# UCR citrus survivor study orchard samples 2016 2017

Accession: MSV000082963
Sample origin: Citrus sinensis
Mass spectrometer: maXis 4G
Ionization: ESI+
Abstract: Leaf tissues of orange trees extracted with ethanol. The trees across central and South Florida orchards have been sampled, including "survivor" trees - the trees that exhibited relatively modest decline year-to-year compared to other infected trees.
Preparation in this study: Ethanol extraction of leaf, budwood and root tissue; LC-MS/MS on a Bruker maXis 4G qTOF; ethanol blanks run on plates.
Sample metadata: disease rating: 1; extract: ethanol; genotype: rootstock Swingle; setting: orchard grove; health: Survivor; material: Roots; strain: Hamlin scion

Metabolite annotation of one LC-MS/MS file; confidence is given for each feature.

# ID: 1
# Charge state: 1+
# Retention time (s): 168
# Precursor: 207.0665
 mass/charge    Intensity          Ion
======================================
      91.054          1.9 C7H7+ loss of C4H4O4
     119.050         11.8 C8H7O+ loss of C3H4O3
     147.045         17.7 C9H7O2+ loss of C2H4O2
     148.050          2.3
     149.025          2.0
     157.040          1.9
     175.040         37.9 C10H7O3+ loss of CH4O
     176.043          3.3
     179.071          3.2 C10H11O3+ loss of CO
     207.066        100.0 C11H11O4+ (precursor)
$$$$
Ion formula C11H11O4+; adduct and structure open. Estimated probability 1.00.

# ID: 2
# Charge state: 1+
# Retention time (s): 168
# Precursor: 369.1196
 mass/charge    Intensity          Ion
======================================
     119.050          8.3     C8H7O+
     147.045         16.3    C9H7O2+
     175.040         37.3 C10H7O3+ loss of C7H14O6
     176.043          4.7
     207.066        100.0 C11H11O4+ loss of C6H10O5
     208.070         11.1
     351.109         14.3 C17H19O8+ loss of H2O
     369.119         19.3 C17H21O9+ (precursor)
$$$$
Ion formula C17H21O9+; adduct and structure open. Estimated probability 1.00.

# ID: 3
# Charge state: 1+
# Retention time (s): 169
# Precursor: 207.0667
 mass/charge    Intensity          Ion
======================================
      91.054          3.7 C7H7+ loss of C4H4O4
     119.050         13.2 C8H7O+ loss of C3H4O3
     132.021          1.6
     147.045         18.2 C9H7O2+ loss of C2H4O2
     148.049          2.0
     157.040          3.4
     164.047          2.0
     175.040         37.8 C10H7O3+ loss of CH4O
     176.043          3.9
     179.071          3.1 C10H11O3+ loss of CO
     207.067        100.0 C11H11O4+ (precursor)
$$$$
Ion formula C11H11O4+; adduct and structure open. Estimated probability 1.00.

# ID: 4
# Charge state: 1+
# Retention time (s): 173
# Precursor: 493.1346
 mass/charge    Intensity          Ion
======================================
     109.029          6.7    C6H5O2+
     127.039          7.5    C6H7O3+
     145.053          8.1
     159.030          5.6    C6H7O5+
     175.040         22.2   C10H7O3+
     183.068          6.0
     187.041          5.4
     199.040          5.0   C12H7O3+
     203.071         10.9  C12H11O3+
     217.087          5.0  C13H13O3+
     227.072         15.5
     229.083          5.3
     231.050          5.8   C9H11O7+
     245.082        100.0  C14H13O4+
     246.086         12.9
     273.079         11.7
     493.133         26.3 C23H25O12+ (precursor)
$$$$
Ion formula C23H25O12+; adduct and structure open. Estimated probability 0.99.

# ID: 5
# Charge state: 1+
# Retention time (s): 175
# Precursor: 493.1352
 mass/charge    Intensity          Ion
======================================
      85.027          5.8
      87.009          6.1
     109.028          7.0    C6H5O2+
     127.040          9.1    C6H7O3+
     145.046          6.4
     149.060          5.3    C9H9O2+
     159.034          6.8
     175.038         25.6   C10H7O3+
     203.077         13.0
     207.065         32.3  C11H11O4+
     227.070         13.1  C14H11O3+
     245.084        100.0   C7H17O9+
     246.087         10.5
     275.093          5.0  C15H15O5+
     287.092          9.0  C16H15O5+
     331.084          5.7
     409.110         20.0 C19H21O10+ loss of C4H4O2
     465.513          5.6
     473.162          5.2
     473.211          5.3
     491.160          7.7
     493.132         22.7 C23H25O12+ (precursor)
$$$$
Ion formula C23H25O12+; adduct and structure open. Estimated probability 0.97.

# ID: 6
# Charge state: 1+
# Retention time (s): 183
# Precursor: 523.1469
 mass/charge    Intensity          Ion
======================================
     119.050          7.8     C8H7O+
     147.044          7.6    C9H7O2+
     175.039         25.1   C10H7O3+
     207.066        100.0  C11H11O4+
     208.070         12.0
     351.108          5.9 C17H19O8+ loss of C7H8O5
     369.118         16.3 C17H21O9+ loss of C7H6O4
$$$$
Likely formula C24H26O13 ([M+H]+, ion C24H27O13+). Estimated probability 0.98.

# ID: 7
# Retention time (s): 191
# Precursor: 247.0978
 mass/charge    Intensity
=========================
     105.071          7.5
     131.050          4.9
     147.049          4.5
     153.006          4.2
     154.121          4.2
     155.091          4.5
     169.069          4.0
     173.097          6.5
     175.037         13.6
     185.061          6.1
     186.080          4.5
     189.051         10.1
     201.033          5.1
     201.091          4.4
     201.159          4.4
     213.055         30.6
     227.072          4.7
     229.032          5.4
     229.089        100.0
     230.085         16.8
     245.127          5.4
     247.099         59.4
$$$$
Not annotated.

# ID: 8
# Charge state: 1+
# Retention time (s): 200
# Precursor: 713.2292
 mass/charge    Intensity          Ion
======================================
     175.039         16.0   C10H7O3+
     183.066         37.2   C9H11O4+
     184.069          4.4
     207.067        100.0  C11H11O4+
     208.072         12.7
     351.111          5.5 C10H23O13+
     369.117         18.4  C17H21O9+
$$$$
Ion formula C32H41O18+; adduct and structure open. Estimated probability 0.96.

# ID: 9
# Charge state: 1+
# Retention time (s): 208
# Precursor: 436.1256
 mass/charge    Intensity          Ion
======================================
     231.053          5.6
     274.073        100.0 C14H12NO5+ loss of C6H10O5
     275.076         18.5
     276.075          4.0
     436.125         79.0 C20H22NO10+ (precursor)
$$$$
Likely formula C20H21NO10 ([M+H]+, ion C20H22NO10+). Estimated probability 0.91.

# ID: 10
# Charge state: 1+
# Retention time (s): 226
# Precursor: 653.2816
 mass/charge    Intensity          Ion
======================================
      95.050          9.3
     161.062          7.3  C7H10FO3+
     183.116          7.4    C14H15+
     207.069          8.4
     303.145          7.6
     325.149          7.4
     367.193          9.5
     368.196          8.2
     385.198          7.2
     395.181          7.3
     424.219          7.9
     455.201         15.5
     471.229          8.3
     473.219        100.0 C30H28F3N2+ loss of C6H12O6
     474.221         39.0
     489.243         11.9
     491.228         45.4
     492.242          9.2
     547.229          6.8
     549.253          9.6
     550.264          7.3
     651.225          9.7
$$$$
Best formula C36H39F3N2O6 as [M+H]+; not identified further.

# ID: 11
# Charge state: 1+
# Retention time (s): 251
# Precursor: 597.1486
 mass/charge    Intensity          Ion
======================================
     273.068          6.4
     288.087         21.4 C15H14NO5+
     310.070        100.0
     311.074         12.2
     312.121          4.2
     569.067          6.5
$$$$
Ion formula C30H26N2NaO10+; adduct and structure open. Estimated probability 0.96.

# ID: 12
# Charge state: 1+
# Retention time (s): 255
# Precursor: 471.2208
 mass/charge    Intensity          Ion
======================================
     111.043          0.9    C6H7O2+
     127.036          0.7  C4H8NaO3+
     129.061          0.7
     169.086          0.7   C9H13O3+
     187.095          0.8
     227.089         13.6
     229.087          0.9  C14H13O3+
     245.140          5.3  C12H21O5+
     252.998          0.6
     267.122          7.0
     268.121          0.8
     379.184          0.7
     413.184          2.1
     414.182          0.6
     468.811          0.6
     469.272          0.7
     471.221        100.0 C21H36NaO10+ (precursor)
$$$$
Likely formula C21H36O10 ([M+Na]+, ion C21H36NaO10+). Estimated probability 0.95.

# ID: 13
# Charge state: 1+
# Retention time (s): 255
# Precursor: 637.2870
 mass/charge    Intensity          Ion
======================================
     161.061          6.9
     371.188          8.7
     397.203          6.6
     415.213         39.1  C24H31O6+
     416.217          9.3
     457.222          9.4 C26H33O7+ loss of C6H12O6
     475.233        100.0 C26H35O8+ loss of C6H10O5
     476.237         30.5
     637.281          4.5 C32H45O13+ (precursor)
$$$$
Likely formula C32H44O13 ([M+H]+, ion C32H45O13+). Estimated probability 0.93.

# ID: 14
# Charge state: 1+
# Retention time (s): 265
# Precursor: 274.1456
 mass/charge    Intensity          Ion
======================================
     224.108         13.3 C15H14NO+ loss of CH6O2
     226.088         22.3
     227.089          4.6
     256.134        100.0 C16H18NO2+ loss of H2O
     257.139         10.6
     274.147          8.0
$$$$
Likely formula C16H19NO3 ([M+H]+, ion C16H20NO3+). Estimated probability 0.97.
Chance of each structure for C16H19NO3 [M+H]+: COc1c(C=CC(C)(C)O)c(=O)n(C)c2ccccc12 (0.45) | something else (0.55)

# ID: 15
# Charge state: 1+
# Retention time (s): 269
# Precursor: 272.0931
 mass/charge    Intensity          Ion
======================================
     137.029          0.7
     144.079          0.9 C10H10N+ loss of C5H4O4
     168.044          0.8 C11H6NO+ loss of C4H8O3
     180.008          0.7
     180.080          0.9 C13H10N+ loss of C2H4O4
     196.039          0.7
     199.061          1.1
     200.073          2.3
     202.088          0.8
     211.043          0.6
     213.077          0.7
     214.051          5.2 C12H8NO3+ loss of C3H6O
     224.111          1.0
     226.082          0.7
     226.100          0.7
     228.067          1.7 C13H10NO3+ loss of C2H4O
     229.074         14.7
     251.088          1.0
     256.134          4.0
     257.070          8.6
     270.130          0.7
     272.093        100.0 C15H14NO4+ (precursor)
$$$$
Likely formula C15H13NO4 ([M+H]+, ion C15H14NO4+). Estimated probability 0.95.
Chance of each structure for C15H13NO4 [M+H]+: Pummeline, COc1cc(O)c2c(=O)c3ccc(O)cc3n(C)c2c1 (0.06) | 1-hydroxy-3,7-dimethoxy-10H-acridin-9-one, COc1cc(O)c2c(=O)c3cc(OC)ccc3[nH]c2c1 (0.04) | something else (0.90)

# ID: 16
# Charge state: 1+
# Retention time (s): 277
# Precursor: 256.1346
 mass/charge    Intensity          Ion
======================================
     105.034         64.1 C7H5O+ loss of C9H13NO
     135.082        100.0 C9H11O+ loss of C7H7NO
     136.084          7.7
     256.134         86.0 C16H18NO2+ (precursor)
$$$$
Ion formula C16H18NO2+; adduct and structure open. Estimated probability 1.00.

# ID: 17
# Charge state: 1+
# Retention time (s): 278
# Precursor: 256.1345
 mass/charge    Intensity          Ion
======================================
     105.034         78.3 C7H5O+ loss of C9H13NO
     106.037          4.3
     135.081         98.8 C9H11O+ loss of C7H7NO
     136.085         11.6
     256.134        100.0 C16H18NO2+ (precursor)
$$$$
Ion formula C16H18NO2+; adduct and structure open. Estimated probability 1.00.

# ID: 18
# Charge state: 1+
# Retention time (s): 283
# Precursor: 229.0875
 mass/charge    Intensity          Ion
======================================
     131.050          2.2 C9H7O+ loss of C5H6O2
     147.043          1.6 C9H7O2+ loss of C5H6O
     159.045          4.8 C10H7O2+ loss of C4H6O
     173.061          3.1
     173.097          1.3 C12H13O+ loss of C2O2
     174.055          1.6
     175.040         24.5 C10H7O3+ loss of C4H6
     176.043          2.3
     183.081          1.1 C13H11O+ loss of CH2O2
     186.055          3.6
     187.040          9.8 C11H7O3+ loss of C3H6
     187.076          2.5 C12H11O2+ loss of C2H2O
     201.056          2.4
     201.095          1.7
     211.074          1.4 C14H11O2+ loss of H2O
     214.064          1.7
     229.087        100.0 C14H13O3+ (precursor)
$$$$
Likely formula C14H12O3 ([M+H]+, ion C14H13O3+). Estimated probability 0.94.
Chance of each structure for C14H12O3 [M+H]+: Seselin, CC1(C)C=Cc2c(ccc3ccc(=O)oc23)O1 (0.19) | Xanthyletin, CC1(C)C=Cc2cc3ccc(=O)oc3cc2O1 (0.11) | something else (0.70)

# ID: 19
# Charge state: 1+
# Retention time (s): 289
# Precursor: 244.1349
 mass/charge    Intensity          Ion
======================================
     134.061          9.2 C8H8NO+ loss of C7H10O
     160.077          4.2
     188.072        100.0 C11H10NO2+ loss of C4H8
     189.075         11.2
     244.134         54.2 C15H18NO2+ (precursor)
$$$$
Likely formula C15H17NO2 ([M+H]+, ion C15H18NO2+). Estimated probability 0.99.
Chance of each structure for C15H17NO2 [M+H]+: Cn1c(=O)c2c(c3ccccc31)OC(C)(C)CC2 (0.20) | something else (0.80)

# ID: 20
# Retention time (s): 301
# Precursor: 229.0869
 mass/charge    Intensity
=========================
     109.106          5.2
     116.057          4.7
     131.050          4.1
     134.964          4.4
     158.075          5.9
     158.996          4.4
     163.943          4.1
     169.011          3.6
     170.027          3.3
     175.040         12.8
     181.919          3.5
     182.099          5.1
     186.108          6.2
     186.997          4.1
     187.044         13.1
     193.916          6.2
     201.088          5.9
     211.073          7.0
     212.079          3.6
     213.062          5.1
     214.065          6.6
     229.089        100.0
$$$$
No confident match or formula.
